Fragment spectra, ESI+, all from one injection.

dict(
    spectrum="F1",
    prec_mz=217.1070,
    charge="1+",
    peakList={217.106: (100.00, "C10H17O5+ precursor"), 173.081: (81.98, "C8H13O4+"), 155.070: (74.51, "C8H11O3+"), 111.044: (48.51, "C6H7O2+"), 83.049: (16.80, "C5H7O+"), 129.055: (16.14, "C6H9O3+"), 101.060: (11.57, "C5H9O2+"), 199.097: (11.34, "C10H15O4+"), 89.060: (11.00, "C4H9O2+"), 55.054: (9.86, "C4H7+"), 188.924: 8.73, 127.075: (4.48, "C7H11O2+"), 113.060: (3.39, "C6H9O2+")}
)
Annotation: The ion is C10H17O5+. It comes off at 193 s.

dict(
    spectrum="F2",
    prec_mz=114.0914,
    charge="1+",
    peakList={70.065: (100.00, "C4H8N+"), 84.044: (26.27, "C4H6NO+"), 56.050: (10.42, "C3H6N+"), 71.049: (9.11, "C4H7O+"), 88.076: (6.25, "C4H10NO+"), 74.060: (5.98, "C3H8NO+"), 98.060: (5.55, "C5H8NO+"), 60.045: (5.17, "C2H6NO+"), 71.085: (4.61, "C5H11+")}
)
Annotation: The ion is C6H12NO+. It comes off at 182 s.

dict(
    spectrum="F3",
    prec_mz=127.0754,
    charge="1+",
    peakList={81.070: (100.00, "C6H9+"), 109.028: 55.13, 99.080: (34.94, "C6H11O+"), 85.065: (27.37, "C5H9O+"), 109.065: (24.66, "C7H9O+"), 127.075: (23.18, "C7H11O2+ precursor"), 85.028: (20.83, "C4H5O2+"), 81.033: (20.40, "C5H5O+"), 79.054: (15.49, "C6H7+"), 109.101: 10.44, 71.049: (10.24, "C4H7O+"), 57.034: (9.99, "C3H5O+"), 98.942: 9.05, 57.070: (7.25, "C4H9+")}
)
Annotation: The ion is C7H11O2+. It comes off at 203 s.

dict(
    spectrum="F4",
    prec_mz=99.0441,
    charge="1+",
    peakList={55.054: (100.00, "C4H7+"), 59.049: 32.98, 83.049: 31.37, 72.063: 4.90, 55.018: (4.54, "C3H3O+"), 86.038: 4.54}
)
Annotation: The ion is C5H7O2+. It comes off at 200 s.

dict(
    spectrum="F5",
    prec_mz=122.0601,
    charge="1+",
    peakList={122.060: (100.00, "C7H8NO+ precursor"), 105.034: (86.87, "C7H5O+"), 79.054: (61.38, "C6H7+"), 94.065: (9.45, "C6H8N+"), 95.049: (7.00, "C6H7O+")}
)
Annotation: The ion is C7H8NO+. It comes off at 212 s.

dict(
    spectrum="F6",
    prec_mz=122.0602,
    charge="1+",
    peakList={122.060: (100.00, "C7H8NO+ precursor"), 105.034: (75.59, "C7H5O+"), 79.054: (63.28, "C6H7+"), 94.065: (8.54, "C6H8N+"), 95.049: (6.61, "C6H7O+"), 107.073: 3.79, 80.050: (3.70, "C5H6N+")}
)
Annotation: The ion is C7H8NO+. It comes off at 191 s.

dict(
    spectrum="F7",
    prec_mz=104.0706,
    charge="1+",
    peakList={58.065: (100.00, "C3H8N+"), 86.060: (35.71, "C4H8NO+"), 60.081: (21.38, "C3H10N+"), 76.076: (17.33, "C3H10NO+"), 104.071: (12.81, "C4H10NO2+ precursor"), 87.026: 7.03, 75.063: 4.13, 87.044: (4.12, "C4H7O2+")}
)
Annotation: C4H10NO2+; most likely C4H9NO2 as [M+H]+. No structure assigned. It comes off at 210 s.

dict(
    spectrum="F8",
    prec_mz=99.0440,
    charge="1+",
    peakList={55.054: (100.00, "C4H7+"), 59.049: 38.75, 83.049: 26.25, 73.028: (5.41, "C3H5O2+"), 57.034: (5.38, "C3H5O+")}
)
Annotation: The ion is C5H7O2+. It comes off at 177 s.

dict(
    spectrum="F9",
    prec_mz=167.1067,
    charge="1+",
    peakList={107.086: (100.00, "C8H11+"), 167.107: (44.87, "C10H15O2+ precursor"), 84.960: 40.67, 121.101: (39.94, "C9H13+"), 139.018: 33.33, 111.023: 28.37, 93.070: (27.98, "C7H9+"), 125.096: (26.66, "C8H13O+"), 109.065: (26.34, "C7H9O+"), 149.097: (23.46, "C10H13O+"), 125.002: 21.97, 79.054: (13.40, "C6H7+"), 139.112: (10.83, "C9H15O+"), 121.008: 10.73}
)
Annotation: The ion is C10H15O2+. It comes off at 204 s.

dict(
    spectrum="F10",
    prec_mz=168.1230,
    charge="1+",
    peakList={89.060: (100.00, "C4H9O2+"), 151.096: (59.18, "C6H15O4+"), 123.945: 19.58, 149.961: 18.42, 105.935: 14.86, 150.055: 12.27, 133.086: (9.28, "C6H13O3+"), 91.955: 6.56, 55.935: 5.95, 125.961: 5.09, 71.929: 5.04, 107.070: (4.82, "C4H11O3+")}
)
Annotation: C6H18NO4+; most likely C6H14O4 as [M+NH4]+. No structure assigned. It comes off at 184 s.
Ranked candidates for C6H14O4 [M+NH4]+: Triethylene glycol, OCCOCCOCCO, p=50%; not listed, p=50%

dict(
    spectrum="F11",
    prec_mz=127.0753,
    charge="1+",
    peakList={81.070: (100.00, "C6H9+"), 99.080: (49.95, "C6H11O+"), 109.028: 49.63, 127.076: (33.64, "C7H11O2+ precursor"), 81.034: (26.83, "C5H5O+"), 109.065: (22.23, "C7H9O+"), 85.028: (17.88, "C4H5O2+"), 85.065: (14.28, "C5H9O+"), 79.054: (12.81, "C6H7+"), 71.049: (11.91, "C4H7O+"), 67.054: (9.28, "C5H7+"), 109.101: 8.39, 110.024: 8.08, 83.085: (6.07, "C6H11+")}
)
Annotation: The ion is C7H11O2+. It comes off at 192 s.

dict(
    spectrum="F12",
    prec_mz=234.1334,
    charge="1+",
    peakList={217.107: (100.00, "C10H17O5+"), 173.081: (28.96, "C8H13O4+"), 155.070: (22.47, "C8H11O3+"), 111.044: (16.00, "C6H7O2+"), 199.097: (8.34, "C10H15O4+"), 89.060: (7.25, "C4H9O2+"), 129.055: (4.40, "C6H9O3+"), 57.070: (4.06, "C4H9+")}
)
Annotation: The ion is C10H20NO5+. It comes off at 204 s.

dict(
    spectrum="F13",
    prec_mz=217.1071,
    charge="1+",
    peakList={217.106: (100.00, "C10H17O5+ precursor"), 173.081: (80.96, "C8H13O4+"), 155.070: (75.49, "C8H11O3+"), 111.044: (44.87, "C6H7O2+"), 83.049: (15.37, "C5H7O+"), 101.060: (14.01, "C5H9O2+"), 129.055: (13.61, "C6H9O3+"), 199.096: (10.30, "C10H15O4+"), 89.060: (10.00, "C4H9O2+"), 188.924: 7.90, 55.054: (5.92, "C4H7+"), 127.075: (3.45, "C7H11O2+")}
)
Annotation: The ion is C10H17O5+. It comes off at 205 s.

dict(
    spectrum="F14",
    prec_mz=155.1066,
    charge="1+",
    peakList={109.101: (100.00, "C8H13+"), 67.054: (57.57, "C5H7+"), 95.086: (52.05, "C7H11+"), 93.070: (50.44, "C7H9+"), 90.948: 47.80, 136.953: 44.56, 81.070: (35.99, "C6H9+"), 137.096: (35.01, "C9H13O+"), 109.065: (32.71, "C7H9O+"), 155.107: (29.91, "C9H15O2+ precursor"), 95.049: (22.24, "C6H7O+"), 97.065: (21.39, "C6H9O+"), 118.943: 19.54, 71.049: (15.97, "C4H7O+")}
)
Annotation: C9H15O2+; most likely C9H14O2 as [M+H]+. No structure assigned. It comes off at 205 s.
Ranked candidates for C9H14O2 [M+H]+: 5-pent-1-enyloxolan-2-one, CCCC=CC1CCC(=O)O1, p=10%; not listed, p=90%

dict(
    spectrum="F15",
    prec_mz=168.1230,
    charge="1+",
    peakList={89.060: (100.00, "C4H9O2+"), 151.097: (55.27, "C6H15O4+"), 123.945: 18.35, 149.961: 16.19, 105.935: 14.79, 133.086: (10.00, "C6H13O3+"), 55.935: 8.18, 125.961: 7.62, 107.070: (6.48, "C4H11O3+"), 91.956: 6.00, 90.948: 4.82}
)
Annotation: C6H18NO4+; most likely C6H14O4 as [M+NH4]+. No structure assigned. It comes off at 195 s.
Ranked candidates for C6H14O4 [M+NH4]+: Triethylene glycol, OCCOCCOCCO, p=50%; not listed, p=50%

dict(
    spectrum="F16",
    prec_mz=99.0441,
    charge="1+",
    peakList={71.049: (100.00, "C4H7O+"), 99.044: (55.01, "C5H7O2+ precursor"), 69.034: (21.63, "C4H5O+"), 72.044: 16.11, 81.033: (5.51, "C5H5O+"), 81.070: 4.86, 57.034: (4.33, "C3H5O+")}
)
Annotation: The ion is C5H7O2+. It comes off at 199 s.

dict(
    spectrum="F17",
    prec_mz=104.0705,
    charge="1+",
    peakList={58.065: (100.00, "C3H8N+"), 86.060: (37.33, "C4H8NO+"), 76.076: (25.30, "C3H10NO+"), 60.081: (24.85, "C3H10N+"), 104.071: (12.16, "C4H10NO2+ precursor"), 87.026: 9.52, 62.060: (7.66, "C2H8NO+"), 73.047: 4.80, 86.096: 4.67, 87.044: (4.16, "C4H7O2+")}
)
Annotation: C4H10NO2+; most likely C4H9NO2 as [M+H]+. No structure assigned. It comes off at 197 s.

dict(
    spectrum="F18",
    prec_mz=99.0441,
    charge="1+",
    peakList={71.049: (100.00, "C4H7O+"), 99.044: (46.92, "C5H7O2+ precursor"), 69.034: (21.91, "C4H5O+"), 72.044: 16.52, 81.034: (5.87, "C5H5O+"), 79.054: 4.25}
)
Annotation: The ion is C5H7O2+. It comes off at 188 s.

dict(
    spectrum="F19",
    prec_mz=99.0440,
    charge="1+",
    peakList={71.049: (100.00, "C4H7O+"), 99.044: (64.12, "C5H7O2+ precursor"), 69.034: (21.30, "C4H5O+"), 72.044: 17.12, 57.034: (7.29, "C3H5O+"), 81.033: (6.48, "C5H5O+"), 81.070: 5.65, 53.039: (5.24, "C4H5+")}
)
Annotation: The ion is C5H7O2+. It comes off at 178 s.

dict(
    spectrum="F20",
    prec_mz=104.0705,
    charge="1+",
    peakList={58.065: (100.00, "C3H8N+"), 86.060: (38.20, "C4H8NO+"), 60.081: (33.66, "C3H10N+"), 76.076: (20.61, "C3H10NO+"), 104.071: (13.79, "C4H10NO2+ precursor"), 87.026: 7.25, 62.060: (6.88, "C2H8NO+"), 87.044: (4.74, "C4H7O2+"), 75.055: 4.46, 73.047: 4.46, 75.063: 4.35}
)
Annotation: C4H10NO2+; most likely C4H9NO2 as [M+H]+. No structure assigned. It comes off at 175 s.

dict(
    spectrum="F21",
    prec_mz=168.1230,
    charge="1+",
    peakList={89.060: (100.00, "C4H9O2+"), 151.097: (52.83, "C6H15O4+"), 123.945: 17.15, 149.961: 13.31, 133.086: (11.45, "C6H13O3+"), 105.935: 8.58, 107.070: (7.26, "C4H11O3+"), 125.961: 4.98, 91.956: 4.71, 90.948: 4.40, 55.935: 4.34}
)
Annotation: C6H18NO4+; most likely C6H14O4 as [M+NH4]+. No structure assigned. It comes off at 206 s.
Ranked candidates for C6H14O4 [M+NH4]+: Triethylene glycol, OCCOCCOCCO, p=50%; not listed, p=50%

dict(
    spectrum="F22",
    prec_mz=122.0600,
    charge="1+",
    peakList={122.060: (100.00, "C7H8NO+ precursor"), 105.034: (71.92, "C7H5O+"), 79.054: (61.57, "C6H7+"), 94.065: (7.01, "C6H8N+"), 95.049: (6.24, "C6H7O+"), 104.050: (3.77, "C7H6N+")}
)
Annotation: The ion is C7H8NO+. It comes off at 201 s.

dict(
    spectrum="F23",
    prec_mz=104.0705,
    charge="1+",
    peakList={58.065: (100.00, "C3H8N+"), 86.060: (38.27, "C4H8NO+"), 60.081: (29.46, "C3H10N+"), 76.076: (20.84, "C3H10NO+"), 104.071: (15.40, "C4H10NO2+ precursor"), 87.026: 7.58, 86.096: 6.29, 62.060: (6.25, "C2H8NO+"), 60.045: (5.11, "C2H6NO+"), 87.044: (4.40, "C4H7O2+")}
)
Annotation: C4H10NO2+; most likely C4H9NO2 as [M+H]+. No structure assigned. It comes off at 186 s.

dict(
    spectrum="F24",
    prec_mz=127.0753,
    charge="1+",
    peakList={68.997: (100.00, "C3HO2+"), 83.086: (31.54, "C6H11+"), 55.054: (25.15, "C4H7+"), 69.070: (17.63, "C5H9+"), 83.049: (17.29, "C5H7O+"), 85.066: 14.27, 87.008: 13.67, 83.060: 10.53, 59.049: (8.22, "C3H7O+"), 86.060: 7.60, 112.100: 6.09}
)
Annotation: The ion is C7H11O2+. It comes off at 187 s.

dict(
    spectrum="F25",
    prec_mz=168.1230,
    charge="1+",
    peakList={89.060: (100.00, "C4H9O2+"), 151.097: (59.77, "C6H15O4+"), 149.961: 22.58, 123.945: 21.57, 105.935: 17.26, 133.086: (10.33, "C6H13O3+"), 91.956: 8.62, 55.935: 7.75, 125.961: 6.01, 107.070: (5.36, "C4H11O3+"), 90.948: 5.34, 71.929: 5.05, 107.950: 4.78}
)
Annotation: C6H18NO4+; most likely C6H14O4 as [M+NH4]+. No structure assigned. It comes off at 173 s.
Ranked candidates for C6H14O4 [M+NH4]+: Triethylene glycol, OCCOCCOCCO, p=50%; not listed, p=50%

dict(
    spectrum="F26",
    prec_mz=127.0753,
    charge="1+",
    peakList={81.070: (100.00, "C6H9+"), 109.028: 45.14, 109.076: 43.16, 99.080: (41.11, "C6H11O+"), 127.076: (30.71, "C7H11O2+ precursor"), 109.065: (25.00, "C7H9O+"), 81.033: (21.40, "C5H5O+"), 85.028: (21.08, "C4H5O2+"), 71.049: (18.40, "C4H7O+"), 79.054: (17.57, "C6H7+"), 85.065: (12.17, "C5H9O+"), 82.947: 7.79, 109.101: 7.39, 57.034: (6.56, "C3H5O+")}
)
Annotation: C7H11O2+; most likely C7H10O2 as [M+H]+. No structure assigned. It comes off at 181 s.
Ranked candidates for C7H10O2 [M+H]+: CC1CC(C)C(=O)C1=O, p=9%; 2-oxohept-3-enal, CCCC=CC(=O)C=O, p=7%; 4-propyl-2H-furan-5-one, CCCC1=CCOC1=O, p=6%; 6-hydroxy-2-methylhexa-2,4-dienal, CC(C=O)=CC=CCO, p=4%; not listed, p=74%

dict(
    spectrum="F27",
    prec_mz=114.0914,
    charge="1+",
    peakList={70.065: (100.00, "C4H8N+"), 84.044: (24.15, "C4H6NO+"), 56.050: (13.85, "C3H6N+"), 71.049: (11.41, "C4H7O+"), 88.076: (10.07, "C4H10NO+"), 74.060: (7.81, "C3H8NO+"), 99.044: 6.26, 60.045: (5.98, "C2H6NO+"), 72.044: (5.22, "C3H6NO+")}
)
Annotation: The ion is C6H12NO+. It comes off at 193 s.

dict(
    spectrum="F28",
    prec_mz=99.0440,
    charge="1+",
    peakList={55.054: (100.00, "C4H7+"), 59.049: 37.87, 83.049: 31.32, 72.063: 7.45, 55.018: (4.74, "C3H3O+"), 73.028: (4.62, "C3H5O2+")}
)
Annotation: The ion is C5H7O2+. It comes off at 189 s.

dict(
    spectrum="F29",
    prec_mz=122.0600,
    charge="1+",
    peakList={122.060: (100.00, "C7H8NO+ precursor"), 105.034: (85.06, "C7H5O+"), 79.054: (61.43, "C6H7+"), 95.049: (8.96, "C6H7O+"), 94.065: (5.73, "C6H8N+")}
)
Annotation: The ion is C7H8NO+. It comes off at 180 s.

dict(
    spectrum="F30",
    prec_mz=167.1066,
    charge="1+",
    peakList={107.086: (100.00, "C8H11+"), 167.107: (45.85, "C10H15O2+ precursor"), 121.101: (42.29, "C9H13+"), 139.018: 38.50, 149.096: (33.25, "C10H13O+"), 84.960: 32.91, 125.003: 27.78, 111.023: 26.73, 93.070: (25.05, "C7H9+"), 125.096: (21.67, "C8H13O+"), 109.065: (19.25, "C7H9O+"), 79.054: (15.00, "C6H7+"), 81.070: (12.02, "C6H9+"), 97.008: 11.88}
)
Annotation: The ion is C10H15O2+. It comes off at 189 s.

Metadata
Instrument: Q Exactive HF
Run type: pooled QC
Method: reverse phase, positive mode, data dependent acquisition, Q Exactive HF
Data set: Komagataella phaffii metabolites RP MeOH
Tags: yeast, RP, metabolites
